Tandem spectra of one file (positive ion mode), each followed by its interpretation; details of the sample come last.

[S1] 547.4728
tall, over 33%	547.4713 [precursor]
medium, 8 to 33%	237.2207 [C16H29O+] 135.1165 [C10H15+] 121.1007 [C9H13+] 123.1173 [C9H15+] 149.1323 [C11H17+] 137.1327 [C10H17+] 219.2109 [C16H27+] 93.0724 95.0858 [C7H11+] 238.2309
short, up to 8%	83.0859 [C6H11+] 107.0860 [C8H11+] 109.1038
Best ion formula, uncertain: C35H63O4+. Likely class: Glycerolipids. Confidence 0.84. Retention time: 9.7 min.

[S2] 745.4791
tall, over 33%	745.4749 [precursor] 148.9976 [C2H7NaO4P+] 619.4699 559.4739 [C36H63O4+] 620.4730 601.5173
medium, 8 to 33%	597.4860 709.3789 598.4920 [C37H67NaO4+•] 184.0740 [C9H12O4+•] 602.5221 465.2359 560.4791 167.0068
Ion C41H71NaO8P+, likely [M+Na]+ of C41H71O8P; structure open. Likely class: Glycerophospholipids. Confidence 0.90. Retention time: 9.7 min.
Structure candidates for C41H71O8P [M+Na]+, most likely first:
  CCC=CCC=CCC=CCCCCCCCC(=O)OC(COC(=O)CCCCCCCC=CCC=CCCCCC)COP(=O)(O)OCC, p=0.30
  something else, p=0.70

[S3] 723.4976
tall, over 33%	597.4891 [C39H65O4+] 598.4907
medium, 8 to 33%	595.4727 [C39H63O4+] 599.4948 261.2211 [C18H29O+]
short, up to 8%	335.2583 [C21H35O3+] 183.0419 [C5H12O5P+] 337.2752 [C21H37O3+] 263.2365 [C18H31O+] 135.1180 541.4659 596.4708 121.1026 95.0863 [C7H11+]
Ion C41H72O8P+, likely [M+H]+ of C41H71O8P; structure open. Confidence 0.99. Retention time: 9.8 min.
Structure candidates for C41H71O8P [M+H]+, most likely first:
  CCC=CCC=CCC=CCCCCCCCC(=O)OC(COC(=O)CCCCCCCC=CCC=CCCCCC)COP(=O)(O)OCC, p=0.47
  something else, p=0.53

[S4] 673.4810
tall, over 33%	547.4722 [C35H63O4+] 548.4752
medium, 8 to 33%	573.4886 [C37H65O4+ loss of H5O4P] 237.2198 311.2590 [C19H35O3+] 183.0414 [C5H12O5P+] 135.1168 [C10H15+]
short, up to 8%	574.4907 121.1024 219.2119 549.4782 95.0856 [C7H11+] 261.2222 [C18H29O+] 149.1327 [C11H17+]
[M+H]+ of C37H69O8P: CCCCCCC=CCCCCCCCC(=O)OCC(COP(=O)(O)OCC)OC(=O)CCCCCCCC=CCCCCCC, or an isomer much like it. Likely class: Glycerophospholipids. Confidence 0.93. Retention time: 9.8 min.
Structure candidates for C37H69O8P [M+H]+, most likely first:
  CCCCCCC=CCCCCCCCC(=O)OCC(COP(=O)(O)OCC)OC(=O)CCCCCCCC=CCCCCCC, p=0.27
  CCCCCC=CCCCCCCCC(=O)OCC(COP(=O)(O)OCC)OC(=O)CCCCCCCC=CCCCCCCC, p=0.06
  CCCCCC=CCC=CCCCCCCCC(=O)OC(COC(=O)CCCCCCCCCCCCC)COP(=O)(O)OCC, p=0.05
  CCCC=CCCCCCCCC(=O)OCC(COP(=O)(O)OCC)OC(=O)CCCCCCCC=CCCCCCCCCC, p=0.04
  something else, p=0.58

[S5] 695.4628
tall, over 33%	148.9973 [C2H7NaO4P+] 695.4632 [precursor] 569.4548 571.4724 [C35H64NaO4+] 547.4741 [C35H63O4+]
medium, 8 to 33%	570.4579 599.5021 [C37H68NaO4+ loss of HO4P] 548.4758 595.4706 441.2372 [C21H39NaO6P+] 572.4759 573.4857 [C35H66NaO4+] 693.4442 261.2224 [C18H29O+]
[M+Na]+ of C37H69O8P: CCCCCCC=CCCCCCCCC(=O)OCC(COP(=O)(O)OCC)OC(=O)CCCCCCCC=CCCCCCC, or an isomer much like it. Likely class: Glycerophospholipids. Confidence 0.93. Retention time: 9.8 min.
Structure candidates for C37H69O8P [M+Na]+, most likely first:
  CCCCCCC=CCCCCCCCC(=O)OCC(COP(=O)(O)OCC)OC(=O)CCCCCCCC=CCCCCCC, p=0.22
  CCCCC=CCCCCCCCC(=O)OCC(COP(=O)(O)OCC)OC(=O)CCCCCCCC=CCCCCCCCC, p=0.08
  CCCCCC=CCCCCCCCC(=O)OCC(COP(=O)(O)OCC)OC(=O)CCCCCCCC=CCCCCCCC, p=0.07
  CCCCCCC=CCC=CCCCCCCCC(=O)OC(COC(=O)CCCCCCCCCCCC)COP(=O)(O)OCC, p=0.05
  something else, p=0.58

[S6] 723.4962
tall, over 33%	597.4876 598.4913
medium, 8 to 33%	595.4742 [C39H63O4+] 599.4995 261.2213 [C18H29O+]
short, up to 8%	337.2714 183.0421 [C5H12O5P+] 596.4752 335.2578 [C21H35O3+] 263.2354 121.1016 [C9H13+] 148.9960 135.1171 [C10H15+] 317.2470 [C21H33O2+]
Ion C41H72O8P+, likely [M+H]+ of C41H71O8P; structure open. Confidence 0.98. Retention time: 9.8 min.
Structure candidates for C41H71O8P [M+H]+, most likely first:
  CCC=CCC=CCC=CCCCCCCCC(=O)OC(COC(=O)CCCCCCCC=CCC=CCCCCC)COP(=O)(O)OCC, p=0.47
  something else, p=0.53

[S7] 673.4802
tall, over 33%	547.4728 [C35H63O4+] 548.4747
medium, 8 to 33%	237.2217 [C16H29O+] 311.2574 [C19H35O3+] 573.4874 [C37H65O4+ loss of H5O4P] 183.0419 [C5H12O5P+] 135.1160 [C10H15+]
short, up to 8%	549.4786 574.4893 121.1012 [C9H13+] 219.2103 [C16H27+] 149.1312 95.0861 [C7H11+] 123.1166 [C9H15+]
[M+H]+ of C37H69O8P: CCCCCCC=CCCCCCCCC(=O)OCC(COP(=O)(O)OCC)OC(=O)CCCCCCCC=CCCCCCC, or an isomer much like it. Confidence 0.93. Retention time: 9.9 min.
Structure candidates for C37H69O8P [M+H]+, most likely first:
  CCCCCCC=CCCCCCCCC(=O)OCC(COP(=O)(O)OCC)OC(=O)CCCCCCCC=CCCCCCC, p=0.27
  CCCCCC=CCCCCCCCC(=O)OCC(COP(=O)(O)OCC)OC(=O)CCCCCCCC=CCCCCCCC, p=0.06
  CCCCCC=CCC=CCCCCCCCC(=O)OC(COC(=O)CCCCCCCCCCCCC)COP(=O)(O)OCC, p=0.05
  CCCC=CCCCCCCCC(=O)OCC(COP(=O)(O)OCC)OC(=O)CCCCCCCC=CCCCCCCCCC, p=0.04
  something else, p=0.58

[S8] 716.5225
tall, over 33%	308.2947 [C20H38NO+] 575.5029 [C37H67O4+] 311.2576 [C19H35O3+] 593.4594 [C35H64NO4P+•]
medium, 8 to 33%	280.2621 148.9980 547.4748 576.5045 309.2995 573.4825 339.2878 594.4559 595.4698 [C32H68O7P+] 571.4728 [C37H63O4+]
The ion is C39H75NO8P+. Likely class: Glycerophospholipids. Confidence 0.99. Retention time: 9.9 min.

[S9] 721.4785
tall, over 33%	148.9973 [C2H7NaO4P+] 721.4783 [precursor] 595.4698 597.4871 [C37H66NaO4+] 596.4739
medium, 8 to 33%	573.4884 [C37H65O4+] 593.4564 598.4911 719.4636 574.4908 547.4701 [C33H64NaO4+] 594.4578 335.2590 [C21H35O3+] 467.2533 [C23H41NaO6P+]
Ion C39H71NaO8P+, likely [M+Na]+ of C39H71O8P; structure open. Confidence 0.93. Retention time: 9.9 min.
Structure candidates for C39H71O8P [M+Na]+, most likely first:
  CCC=CCC=CCC=CCCCCCCCC(=O)OC(COC(=O)CCCCCCCCCCCCCCC)COP(=O)(O)OCC, p=0.30
  CCC=CCC=CCC=CCCCCCCCC(=O)OCC(COP(=O)(O)OCC)OC(=O)CCCCCCCCCCCCCCC (in silico), p=0.06
  CCCCC=CCCCCCCCC(=O)OCC(COP(=O)(O)OCC)OC(=O)CCCCCCCCCC=CCC=CCCCCC, p=0.05
  something else, p=0.59

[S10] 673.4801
tall, over 33%	547.4728 [C35H63O4+] 548.4749
medium, 8 to 33%	573.4890 [C37H65O4+ loss of H5O4P] 575.5026 [C37H67O4+ loss of H3PO4]
short, up to 8%	313.2742 [C19H37O3+] 183.0406 549.4779 109.1012 [C8H13+] 155.0115 237.2202 135.1172 [C10H15+] 239.2371 [C16H31O+] 576.5090 574.4925
[M+H]+ of C37H69O8P: CCCCCCC=CCCCCCCCC(=O)OCC(COP(=O)(O)OCC)OC(=O)CCCCCCCC=CCCCCCC, or an isomer much like it. Likely class: Glycerophospholipids. Confidence 0.93. Retention time: 10.1 min.
Structure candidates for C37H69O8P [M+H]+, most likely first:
  CCCCCCC=CCCCCCCCC(=O)OCC(COP(=O)(O)OCC)OC(=O)CCCCCCCC=CCCCCCC, p=0.27
  CCCCCC=CCCCCCCCC(=O)OCC(COP(=O)(O)OCC)OC(=O)CCCCCCCC=CCCCCCCC, p=0.06
  CCCCCC=CCC=CCCCCCCCC(=O)OC(COC(=O)CCCCCCCCCCCCC)COP(=O)(O)OCC, p=0.05
  CCCC=CCCCCCCCC(=O)OCC(COP(=O)(O)OCC)OC(=O)CCCCCCCC=CCCCCCCCCC, p=0.04
  something else, p=0.58

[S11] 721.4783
tall, over 33%	148.9975 [C2H7NaO4P+] 721.4777 [precursor] 595.4695 573.4880 596.4734
medium, 8 to 33%	597.4828 574.4921 599.5038 [C37H68NaO4+] 167.0074 [C2H9NaO5P+]
short, up to 8%	465.2365 [C23H39NaO6P+] 575.4987 467.2538 [C23H41NaO6P+] 598.4905 593.4569
Ion C39H71NaO8P+, likely [M+Na]+ of C39H71O8P; structure open. Likely class: Glycerophospholipids. Confidence 0.97. Retention time: 10.1 min.
Structure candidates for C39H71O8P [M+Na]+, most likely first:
  CCC=CCC=CCC=CCCCCCCCC(=O)OC(COC(=O)CCCCCCCCCCCCCCC)COP(=O)(O)OCC, p=0.30
  CCC=CCC=CCC=CCCCCCCCC(=O)OCC(COP(=O)(O)OCC)OC(=O)CCCCCCCCCCCCCCC (in silico), p=0.06
  CCCCC=CCCCCCCCC(=O)OCC(COP(=O)(O)OCC)OC(=O)CCCCCCCCCC=CCC=CCCCCC, p=0.05
  something else, p=0.59

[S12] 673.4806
tall, over 33%	547.4724 [C35H63O4+] 548.4754
medium, 8 to 33%	575.5032 [C37H67O4+ loss of H3PO4] 573.4871 [C37H65O4+ loss of H5O4P] 183.0420 [C5H12O5P+]
short, up to 8%	313.2750 [C19H37O3+] 549.4803 576.5089 135.1168 [C10H15+] 311.2588 [C19H35O3+] 239.2355 237.2206 [C16H29O+] 95.0859 [C7H11+] 109.1008 [C8H13+]
[M+H]+ of C37H69O8P: CCCCCCC=CCCCCCCCC(=O)OCC(COP(=O)(O)OCC)OC(=O)CCCCCCCC=CCCCCCC, or an isomer much like it. Confidence 0.93. Retention time: 10.1 min.
Structure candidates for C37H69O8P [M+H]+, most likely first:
  CCCCCCC=CCCCCCCCC(=O)OCC(COP(=O)(O)OCC)OC(=O)CCCCCCCC=CCCCCCC, p=0.27
  CCCCCC=CCCCCCCCC(=O)OCC(COP(=O)(O)OCC)OC(=O)CCCCCCCC=CCCCCCCC, p=0.06
  CCCCCC=CCC=CCCCCCCCC(=O)OC(COC(=O)CCCCCCCCCCCCC)COP(=O)(O)OCC, p=0.05
  CCCC=CCCCCCCCC(=O)OCC(COP(=O)(O)OCC)OC(=O)CCCCCCCC=CCCCCCCCCC, p=0.04
  something else, p=0.58

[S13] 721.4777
tall, over 33%	148.9973 [C2H7NaO4P+] 721.4774 [precursor] 595.4694
medium, 8 to 33%	573.4882 [C37H65O4+] 596.4738 574.4924 465.2368 [C23H39NaO6P+] 599.5018 [C37H68NaO4+] 597.4799 167.0080 [C2H9NaO5P+]
short, up to 8%	613.4805 575.4946 443.2528 466.2404
Ion C39H71NaO8P+, likely [M+Na]+ of C39H71O8P; structure open. Likely class: Glycerophospholipids. Confidence 0.99. Retention time: 10.4 min.
Structure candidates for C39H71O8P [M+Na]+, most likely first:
  CCC=CCC=CCC=CCCCCCCCC(=O)OC(COC(=O)CCCCCCCCCCCCCCC)COP(=O)(O)OCC, p=0.30
  CCC=CCC=CCC=CCCCCCCCC(=O)OCC(COP(=O)(O)OCC)OC(=O)CCCCCCCCCCCCCCC (in silico), p=0.06
  CCCCC=CCCCCCCCC(=O)OCC(COP(=O)(O)OCC)OC(=O)CCCCCCCCCC=CCC=CCCCCC, p=0.05
  something else, p=0.59

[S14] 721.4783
tall, over 33%	148.9974 [C2H7NaO4P+] 721.4783 [precursor] 595.4699
medium, 8 to 33%	573.4889 [C37H65O4+] 596.4735 574.4915 465.2374 [C23H39NaO6P+] 599.5024 [C37H68NaO4+] 597.4818 167.0079 [C2H9NaO5P+]
short, up to 8%	443.2546 575.4955 466.2411 600.5079
Ion C39H71NaO8P+, likely [M+Na]+ of C39H71O8P; structure open. Likely class: Glycerophospholipids. Confidence 0.99. Retention time: 10.4 min.
Structure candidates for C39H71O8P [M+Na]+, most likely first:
  CCC=CCC=CCC=CCCCCCCCC(=O)OC(COC(=O)CCCCCCCCCCCCCCC)COP(=O)(O)OCC, p=0.30
  CCC=CCC=CCC=CCCCCCCCC(=O)OCC(COP(=O)(O)OCC)OC(=O)CCCCCCCCCCCCCCC (in silico), p=0.06
  CCCCC=CCCCCCCCC(=O)OCC(COP(=O)(O)OCC)OC(=O)CCCCCCCCCC=CCC=CCCCCC, p=0.05
  something else, p=0.59

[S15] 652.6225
tall, over 33%	634.6149 [C41H80NO3+ loss of H2O] 280.2635 [C18H34NO+] 635.6192 298.2747 [C18H36NO2+] 262.2523 [C18H32N+]
medium, 8 to 33%	316.2846 [C18H38NO3+] 652.6268 [precursor] 616.5977 354.3779 263.2375 [C18H31O+] 299.2788 337.1079 617.5992 636.6174
Ion C41H82NO4+, likely [M+H]+ of C41H81NO4; structure open. Likely class: Sphingolipids. Confidence 0.98. Retention time: 10.5 min.

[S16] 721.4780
tall, over 33%	148.9973 [C2H7NaO4P+] 721.4775 [precursor] 595.4699 573.4876
medium, 8 to 33%	596.4742 599.5046 574.4913 465.2372 [C23H39NaO6P+] 597.4828
short, up to 8%	167.0081 [C2H9NaO5P+] 575.4944 600.5042 443.2521 [C21H41NaO6P+] 613.4788
Ion C39H71NaO8P+, likely [M+Na]+ of C39H71O8P; structure open. Confidence 0.98. Retention time: 10.6 min.
Structure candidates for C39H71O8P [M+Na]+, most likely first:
  CCC=CCC=CCC=CCCCCCCCC(=O)OC(COC(=O)CCCCCCCCCCCCCCC)COP(=O)(O)OCC, p=0.30
  CCC=CCC=CCC=CCCCCCCCC(=O)OCC(COP(=O)(O)OCC)OC(=O)CCCCCCCCCCCCCCC (in silico), p=0.06
  CCCCC=CCCCCCCCC(=O)OCC(COP(=O)(O)OCC)OC(=O)CCCCCCCCCC=CCC=CCCCCC, p=0.05
  something else, p=0.59

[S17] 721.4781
tall, over 33%	148.9973 [C2H7NaO4P+] 721.4776 [precursor] 595.4700
medium, 8 to 33%	573.4885 [C37H65O4+] 596.4741 599.5035 [C37H68NaO4+] 574.4910 465.2376 [C23H39NaO6P+] 597.4842 [C37H66NaO4+]
short, up to 8%	167.0076 [C2H9NaO5P+] 600.5081 121.1012 [C9H13+] 613.4796 [C37H66NaO5+] 443.2527 [C21H41NaO6P+]
Ion C39H71NaO8P+, likely [M+Na]+ of C39H71O8P; structure open. Likely class: Glycerophospholipids. Confidence 0.98. Retention time: 10.6 min.
Structure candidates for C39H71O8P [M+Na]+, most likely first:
  CCC=CCC=CCC=CCCCCCCCC(=O)OC(COC(=O)CCCCCCCCCCCCCCC)COP(=O)(O)OCC, p=0.30
  CCC=CCC=CCC=CCCCCCCCC(=O)OCC(COP(=O)(O)OCC)OC(=O)CCCCCCCCCCCCCCC (in silico), p=0.06
  CCCCC=CCCCCCCCC(=O)OCC(COP(=O)(O)OCC)OC(=O)CCCCCCCCCC=CCC=CCCCCC, p=0.05
  something else, p=0.59

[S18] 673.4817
tall, over 33%	547.4719 [C35H63O4+] 548.4739 575.5015 [C37H67O4+ loss of H3PO4]
medium, 8 to 33%	573.4890 [C37H65O4+ loss of H5O4P] 576.5079 183.0424 [C5H12O5P+] 313.2761 574.4893 239.2363 [C16H31O+] 155.0100 [C3H8O5P+] 237.2194 95.0860 [C7H11+] 311.2567 577.5172 [C37H69O4+ loss of HO4P]
[M+H]+ of C37H69O8P: CCCCCCC=CCCCCCCCC(=O)OCC(COP(=O)(O)OCC)OC(=O)CCCCCCCC=CCCCCCC, or an isomer much like it. Confidence 0.91. Retention time: 10.8 min.
Structure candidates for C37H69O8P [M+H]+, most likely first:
  CCCCCCC=CCCCCCCCC(=O)OCC(COP(=O)(O)OCC)OC(=O)CCCCCCCC=CCCCCCC, p=0.27
  CCCCCC=CCCCCCCCC(=O)OCC(COP(=O)(O)OCC)OC(=O)CCCCCCCC=CCCCCCCC, p=0.06
  CCCCCC=CCC=CCCCCCCCC(=O)OC(COC(=O)CCCCCCCCCCCCC)COP(=O)(O)OCC, p=0.05
  CCCC=CCCCCCCCC(=O)OCC(COP(=O)(O)OCC)OC(=O)CCCCCCCC=CCCCCCCCCC, p=0.04
  something else, p=0.58

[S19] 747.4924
tall, over 33%	573.4872 148.9977 [C2H7NaO4P+] 747.4921 [precursor] 574.4916 621.4857
medium, 8 to 33%	599.5030 622.4877 575.4937 313.2721 183.0411
short, up to 8%	600.5068 167.0080 [C2H9NaO5P+] 335.2582 [C21H35O3+] 465.2379 [C23H39NaO6P+]
[M+Na]+ of C41H73O8P: CCCCCC=CCC=CCCCCCCCC(=O)OCC(COP(=O)(O)OCC)OC(=O)CCCCCCCC=CCC=CCCCCC, or an isomer much like it. Likely class: Glycerophospholipids. Confidence 0.91. Retention time: 10.8 min.
Structure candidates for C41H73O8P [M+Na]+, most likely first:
  CCCCCC=CCC=CCCCCCCCC(=O)OCC(COP(=O)(O)OCC)OC(=O)CCCCCCCC=CCC=CCCCCC, p=0.18
  CCCCCC=CCC=CCC=CCC=CCCCC(=O)OC(COC(=O)CCCCCCCCCCCCCCC)COP(=O)(O)OCC, p=0.12
  CCC=CCC=CCC=CCC=CCCC(=O)OC(COC(=O)CCCCCCCCCCCCCCCCCCC)COP(=O)(O)OCC, p=0.06
  something else, p=0.64

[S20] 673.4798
tall, over 33%	547.4740 [C35H63O4+] 548.4744
medium, 8 to 33%	575.5021 [C37H67O4+ loss of H3PO4] 573.4929 576.5067 239.2366 [C16H31O+] 95.0859 [C7H11+] 549.4733 155.0091 313.2720 109.1028
short, up to 8%	574.4847 183.0436 [C12H7O2+] 263.2369 [C18H31O+]
Ion C37H70O8P+, likely [M+H]+ of C37H69O8P; structure open. Likely class: Glycerophospholipids. Confidence 0.97. Retention time: 10.9 min.
Structure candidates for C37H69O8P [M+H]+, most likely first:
  CCCCCC=CCC=CCCCCCCCC(=O)OC(COC(=O)CCCCCCCCCCCCC)COP(=O)(O)OCC, p=0.30
  CCCC=CCC=CCCCCCCCC(=O)OC(COC(=O)CCCCCCCCCCCCCCC)COP(=O)(O)OCC, p=0.10
  CCCCC=CCC=CCCCCCCCC(=O)OC(COC(=O)CCCCCCCCCCCCCC)COP(=O)(O)OCC, p=0.04
  something else, p=0.56

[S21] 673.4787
tall, over 33%	547.4716 [C35H63O4+] 548.4736
medium, 8 to 33%	575.5048 [C37H67O4+ loss of H3PO4] 573.4849 576.5110 549.4779 135.1165 [C10H15+] 237.2185 95.0843 109.1025
short, up to 8%	311.2591 [C19H35O3+] 97.1012 [C7H13+] 121.1020 [C9H13+] 155.0101 [C3H8O5P+]
[M+H]+ of C37H69O8P: CCCCCCC=CCCCCCCCC(=O)OCC(COP(=O)(O)OCC)OC(=O)CCCCCCCC=CCCCCCC, or an isomer much like it. Likely class: Glycerophospholipids. Confidence 0.91. Retention time: 10.9 min.
Structure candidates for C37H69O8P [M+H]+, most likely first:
  CCCCCCC=CCCCCCCCC(=O)OCC(COP(=O)(O)OCC)OC(=O)CCCCCCCC=CCCCCCC, p=0.27
  CCCCCC=CCCCCCCCC(=O)OCC(COP(=O)(O)OCC)OC(=O)CCCCCCCC=CCCCCCCC, p=0.06
  CCCCCC=CCC=CCCCCCCCC(=O)OC(COC(=O)CCCCCCCCCCCCC)COP(=O)(O)OCC, p=0.05
  CCCC=CCCCCCCCC(=O)OCC(COP(=O)(O)OCC)OC(=O)CCCCCCCC=CCCCCCCCCC, p=0.04
  something else, p=0.58

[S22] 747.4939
tall, over 33%	148.9976 [C2H7NaO4P+] 747.4938 [precursor] 621.4860 573.4871
medium, 8 to 33%	574.4901 622.4877 599.5044 [C39H67O4+] 600.5055
short, up to 8%	465.2388 167.0088 [C2H9NaO5P+] 313.2739 [C19H37O3+] 575.4922 623.4935 135.1159
Ion C41H73NaO8P+, likely [M+Na]+ of C41H73O8P; structure open. Likely class: Glycerophospholipids. Confidence 0.93. Retention time: 11.4 min.
Structure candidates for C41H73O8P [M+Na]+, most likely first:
  CCCCCC=CCC=CCCCCCCCC(=O)OCC(COP(=O)(O)OCC)OC(=O)CCCCCCCC=CCC=CCCCCC, p=0.30
  CCCC=CCC=CCCCCCCCC(=O)OCC(COP(=O)(O)OCC)OC(=O)CCCCCCCCCC=CCC=CCCCCC, p=0.07
  CCCCC=CCC=CCCCCCCCC(=O)OCC(COP(=O)(O)OCC)OC(=O)CCCCCCCC=CCC=CCCCCCC, p=0.03
  something else, p=0.60

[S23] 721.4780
tall, over 33%	148.9976 [C2H7NaO4P+] 721.4791 [precursor] 595.4706 573.4865
medium, 8 to 33%	596.4727 599.5037 [C37H68NaO4+] 574.4937 167.0079 [C2H9NaO5P+] 465.2375 [C23H39NaO6P+]
short, up to 8%	597.4758 600.5053 443.2552 575.4962 613.4863
Ion C39H71NaO8P+, likely [M+Na]+ of C39H71O8P; structure open. Likely class: Glycerophospholipids. Confidence 0.98. Retention time: 11.7 min.
Structure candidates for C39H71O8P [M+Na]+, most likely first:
  CCC=CCC=CCC=CCCCCCCCC(=O)OC(COC(=O)CCCCCCCCCCCCCCC)COP(=O)(O)OCC, p=0.30
  CCC=CCC=CCC=CCCCCCCCC(=O)OCC(COP(=O)(O)OCC)OC(=O)CCCCCCCCCCCCCCC (in silico), p=0.06
  CCCCC=CCCCCCCCC(=O)OCC(COP(=O)(O)OCC)OC(=O)CCCCCCCCCC=CCC=CCCCCC, p=0.05
  something else, p=0.59

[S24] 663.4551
tall, over 33%	495.2677 [C30H40O4P+] 551.3287 [C34H48O4P+] 607.3929 [C38H56O4P+ loss of C4H8] 496.2690 439.2029 [C26H32O4P+]
medium, 8 to 33%	552.3290 663.4548 [precursor] 608.3921 440.2056 383.1380
short, up to 8%	497.2737 553.3353 609.4057 384.1473
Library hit: Tris(2,4-di-tert-butylphenyl)phosphate; C42H63O4P; [M+H]+; CC(C)(C)c1ccc(OP(=O)(Oc2ccc(C(C)(C)C)cc2C(C)(C)C)Oc2ccc(C(C)(C)C)cc2C(C)(C)C)c(C(C)(C)C)c1. No standard was run, so an isomer is possible. Class: Organic acids and derivatives / Organic phosphoric acids and derivatives. Retention time: 11.9 min.

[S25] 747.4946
tall, over 33%	747.4938 [precursor] 148.9977 [C2H7NaO4P+] 621.4858 573.4871 622.4887 574.4932
medium, 8 to 33%	599.5032 600.5106 465.2383 [C23H39NaO6P+] 744.4642 167.0074 [C2H9NaO5P+] 183.0406
short, up to 8%	745.4761 601.5079
[M+Na]+ of C41H73O8P: CCCCCC=CCC=CCCCCCCCC(=O)OCC(COP(=O)(O)OCC)OC(=O)CCCCCCCC=CCC=CCCCCC, or an isomer much like it. Likely class: Glycerophospholipids. Confidence 0.91. Retention time: 11.9 min.
Structure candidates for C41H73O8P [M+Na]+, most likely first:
  CCCCCC=CCC=CCCCCCCCC(=O)OCC(COP(=O)(O)OCC)OC(=O)CCCCCCCC=CCC=CCCCCC, p=0.17
  CCCCCC=CCC=CCC=CCC=CCCCC(=O)OC(COC(=O)CCCCCCCCCCCCCCC)COP(=O)(O)OCC, p=0.12
  CCC=CCC=CCC=CCC=CCCC(=O)OC(COC(=O)CCCCCCCCCCCCCCCCCCC)COP(=O)(O)OCC, p=0.06
  something else, p=0.65

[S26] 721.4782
tall, over 33%	148.9972 [C2H7NaO4P+] 721.4777 [precursor] 595.4700 573.4868
medium, 8 to 33%	596.4734 599.5025 [C37H68NaO4+] 574.4905 465.2368 [C23H39NaO6P+]
short, up to 8%	597.4721 167.0083 [C2H9NaO5P+] 239.2407 466.2405 261.2236 443.2585
Ion C39H71NaO8P+, likely [M+Na]+ of C39H71O8P; structure open. Likely class: Glycerophospholipids. Confidence 0.98. Retention time: 12.2 min.
Structure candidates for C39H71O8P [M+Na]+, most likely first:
  CCC=CCC=CCC=CCCCCCCCC(=O)OC(COC(=O)CCCCCCCCCCCCCCC)COP(=O)(O)OCC, p=0.30
  CCC=CCC=CCC=CCCCCCCCC(=O)OCC(COP(=O)(O)OCC)OC(=O)CCCCCCCCCCCCCCC (in silico), p=0.06
  CCCCC=CCCCCCCCC(=O)OCC(COP(=O)(O)OCC)OC(=O)CCCCCCCCCC=CCC=CCCCCC, p=0.05
  something else, p=0.59

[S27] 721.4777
tall, over 33%	148.9976 [C2H7NaO4P+] 721.4788 [precursor] 595.4704
medium, 8 to 33%	573.4893 [C37H65O4+] 596.4751 574.4897 599.5042 465.2384 [C23H39NaO6P+] 167.0083 [C2H9NaO5P+]
short, up to 8%	597.4771 261.2220 [C18H29O+] 575.5030 443.2517 150.0006
Ion C39H71NaO8P+, likely [M+Na]+ of C39H71O8P; structure open. Likely class: Glycerophospholipids. Confidence 0.98. Retention time: 12.2 min.
Structure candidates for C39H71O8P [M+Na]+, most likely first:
  CCC=CCC=CCC=CCCCCCCCC(=O)OC(COC(=O)CCCCCCCCCCCCCCC)COP(=O)(O)OCC, p=0.30
  CCC=CCC=CCC=CCCCCCCCC(=O)OCC(COP(=O)(O)OCC)OC(=O)CCCCCCCCCCCCCCC (in silico), p=0.06
  CCCCC=CCCCCCCCC(=O)OCC(COP(=O)(O)OCC)OC(=O)CCCCCCCCCC=CCC=CCCCCC, p=0.05
  something else, p=0.59

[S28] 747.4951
tall, over 33%	148.9971 [C2H7NaO4P+] 747.4971 [precursor] 621.4861 573.4907 599.5048 [C39H67O4+]
medium, 8 to 33%	622.4889 600.5065 744.4586 574.4905 745.4781 623.4903
short, up to 8%	619.4661 639.5025 575.4923
[M+Na]+ of C41H73O8P: CCCCCC=CCC=CCCCCCCCC(=O)OCC(COP(=O)(O)OCC)OC(=O)CCCCCCCC=CCC=CCCCCC, or an isomer much like it. Confidence 0.90. Retention time: 12.4 min.
Structure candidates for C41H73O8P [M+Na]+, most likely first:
  CCCCCC=CCC=CCCCCCCCC(=O)OCC(COP(=O)(O)OCC)OC(=O)CCCCCCCC=CCC=CCCCCC, p=0.17
  CCCCCC=CCC=CCC=CCC=CCCCC(=O)OC(COC(=O)CCCCCCCCCCCCCCC)COP(=O)(O)OCC, p=0.12
  CCC=CCC=CCC=CCC=CCCC(=O)OC(COC(=O)CCCCCCCCCCCCCCCCCCC)COP(=O)(O)OCC, p=0.06
  something else, p=0.65

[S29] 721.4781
tall, over 33%	721.4785 [precursor] 148.9973 [C2H7NaO4P+] 595.4695 573.4886 [C37H65O4+] 596.4728
medium, 8 to 33%	574.4920 465.2384 [C23H39NaO6P+] 167.0078 [C2H9NaO5P+] 597.4834 [C37H66NaO4+] 599.5004 [C37H68NaO4+]
short, up to 8%	613.4763 443.2522 [C21H41NaO6P+] 575.4928 121.1012
Ion C39H71NaO8P+, likely [M+Na]+ of C39H71O8P; structure open. Likely class: Glycerophospholipids. Confidence 0.99. Retention time: 12.7 min.
Structure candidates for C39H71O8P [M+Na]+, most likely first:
  CCC=CCC=CCC=CCCCCCCCC(=O)OC(COC(=O)CCCCCCCCCCCCCCC)COP(=O)(O)OCC, p=0.30
  CCC=CCC=CCC=CCCCCCCCC(=O)OCC(COP(=O)(O)OCC)OC(=O)CCCCCCCCCCCCCCC (in silico), p=0.06
  CCCCC=CCCCCCCCC(=O)OCC(COP(=O)(O)OCC)OC(=O)CCCCCCCCCC=CCC=CCCCCC, p=0.05
  something else, p=0.59

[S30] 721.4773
tall, over 33%	148.9973 [C2H7NaO4P+] 721.4788 [precursor] 595.4696 573.4871 596.4720
medium, 8 to 33%	574.4899 465.2378 [C23H39NaO6P+] 167.0081 [C2H9NaO5P+] 597.4738 599.5055
short, up to 8%	613.4788 [C37H66NaO5+] 443.2552 575.4895 466.2398
Ion C39H71NaO8P+, likely [M+Na]+ of C39H71O8P; structure open. Likely class: Glycerophospholipids. Confidence 0.98. Retention time: 12.8 min.
Structure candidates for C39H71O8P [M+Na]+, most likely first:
  CCC=CCC=CCC=CCCCCCCCC(=O)OC(COC(=O)CCCCCCCCCCCCCCC)COP(=O)(O)OCC, p=0.30
  CCC=CCC=CCC=CCCCCCCCC(=O)OCC(COP(=O)(O)OCC)OC(=O)CCCCCCCCCCCCCCC (in silico), p=0.06
  CCCCC=CCCCCCCCC(=O)OCC(COP(=O)(O)OCC)OC(=O)CCCCCCCCCC=CCC=CCCCCC, p=0.05
  something else, p=0.59

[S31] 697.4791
tall, over 33%	148.9978 [C2H7NaO4P+] 697.4789 [precursor] 571.4681 [C35H64NaO4+] 549.4885 [C35H65O4+]
medium, 8 to 33%	572.4720 550.4919 573.4841 [C35H66NaO4+] 441.2374 [C21H39NaO6P+] 167.0090 [C2H9NaO5P+]
short, up to 8%	443.2530 [C21H41NaO6P+] 589.4828 237.2209 239.2379 574.4885
[M+Na]+ of C37H71O8P: CCCCCCC=CCCCCCCCC(=O)OC(COC(=O)CCCCCCCCCCCCCCC)COP(=O)(O)OCC, or an isomer much like it. Confidence 0.92. Retention time: 12.9 min.
Structure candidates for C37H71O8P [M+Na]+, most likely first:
  CCCCCCC=CCCCCCCCC(=O)OC(COC(=O)CCCCCCCCCCCCCCC)COP(=O)(O)OCC, p=0.41
  CCCCCCCCC=CCCCCCCCC(=O)OC(COC(=O)CCCCCCCCCCCCC)COP(=O)(O)OCC, p=0.06
  CCCCC=CCCCCCCCC(=O)OC(COC(=O)CCCCCCCCCCCCCCCCC)COP(=O)(O)OCC, p=0.05
  CCCCCC=CCCCCCCCC(=O)OC(COC(=O)CCCCCCCCCCCCCCCC)COP(=O)(O)OCC, p=0.03
  something else, p=0.45

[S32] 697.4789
tall, over 33%	148.9975 [C2H7NaO4P+] 697.4768 [precursor] 571.4698 [C35H64NaO4+] 549.4883 [C35H65O4+]
medium, 8 to 33%	550.4904 572.4737 573.4854 [C35H66NaO4+] 441.2373 [C21H39NaO6P+] 167.0088 [C2H9NaO5P+]
short, up to 8%	239.2381 [C16H31O+] 442.2441 443.2510 551.4948 135.1173
[M+Na]+ of C37H71O8P: CCCCCCC=CCCCCCCCC(=O)OC(COC(=O)CCCCCCCCCCCCCCC)COP(=O)(O)OCC, or an isomer much like it. Likely class: Glycerophospholipids. Confidence 0.92. Retention time: 12.9 min.
Structure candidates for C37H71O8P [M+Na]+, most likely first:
  CCCCCCC=CCCCCCCCC(=O)OC(COC(=O)CCCCCCCCCCCCCCC)COP(=O)(O)OCC, p=0.41
  CCCCCCCCC=CCCCCCCCC(=O)OC(COC(=O)CCCCCCCCCCCCC)COP(=O)(O)OCC, p=0.06
  CCCCC=CCCCCCCCC(=O)OC(COC(=O)CCCCCCCCCCCCCCCCC)COP(=O)(O)OCC, p=0.05
  CCCCCC=CCCCCCCCC(=O)OC(COC(=O)CCCCCCCCCCCCCCCC)COP(=O)(O)OCC, p=0.03
  something else, p=0.45

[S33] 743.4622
tall, over 33%	743.4621 [precursor] 148.9972 [C2H7NaO4P+] 617.4537 621.4860 [C39H66NaO4+]
medium, 8 to 33%	573.4876 595.4750 465.2383 [C23H39NaO6P+] 599.5050 [C39H67O4+] 618.4572 596.4817 [C39H64O4+•] 574.4998 619.4529 167.0100 600.5018
Ion C41H69NaO8P+, likely [M+Na]+ of C41H69O8P; structure open. Likely class: Glycerophospholipids. Confidence 0.93. Retention time: 13.0 min.
Structure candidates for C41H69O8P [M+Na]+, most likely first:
  CCC=CCC=CCC=CCCCCCCCC(=O)OCC(COP(=O)(O)OCC)OC(=O)CCCCCCCC=CCC=CCC=CCC, p=0.52
  CCC=CCC=CCC=CCCCCCCCCCC(=O)OC(COC(=O)CCCCCC=CCC=CCC=CCC)COP(=O)(O)OCC, p=0.11
  something else, p=0.37

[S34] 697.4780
tall, over 33%	148.9972 [C2H7NaO4P+] 697.4789 [precursor] 571.4697 [C35H64NaO4+] 549.4885 [C35H65O4+]
medium, 8 to 33%	572.4722 550.4905 441.2368 [C21H39NaO6P+] 573.4839 [C35H66NaO4+]
short, up to 8%	167.0076 [C2H9NaO5P+] 443.2528 [C21H41NaO6P+] 589.4819 237.2221 551.4938 442.2400
[M+Na]+ of C37H71O8P: CCCCCCC=CCCCCCCCC(=O)OC(COC(=O)CCCCCCCCCCCCCCC)COP(=O)(O)OCC, or an isomer much like it. Confidence 0.92. Retention time: 13.1 min.
Structure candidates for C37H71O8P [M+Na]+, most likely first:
  CCCCCCC=CCCCCCCCC(=O)OC(COC(=O)CCCCCCCCCCCCCCC)COP(=O)(O)OCC, p=0.41
  CCCCCCCCC=CCCCCCCCC(=O)OC(COC(=O)CCCCCCCCCCCCC)COP(=O)(O)OCC, p=0.06
  CCCCC=CCCCCCCCC(=O)OC(COC(=O)CCCCCCCCCCCCCCCCC)COP(=O)(O)OCC, p=0.05
  CCCCCC=CCCCCCCCC(=O)OC(COC(=O)CCCCCCCCCCCCCCCC)COP(=O)(O)OCC, p=0.03
  something else, p=0.45

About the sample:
Source given for the study: food metagenome
MS platform: maXis
Study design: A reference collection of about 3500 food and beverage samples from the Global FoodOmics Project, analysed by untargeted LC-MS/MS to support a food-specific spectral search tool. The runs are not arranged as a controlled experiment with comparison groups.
Material: food and beverage
Extract: ethanol
Method: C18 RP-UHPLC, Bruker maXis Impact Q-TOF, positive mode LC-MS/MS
Project: Global Foodomics dataset 3500
Repository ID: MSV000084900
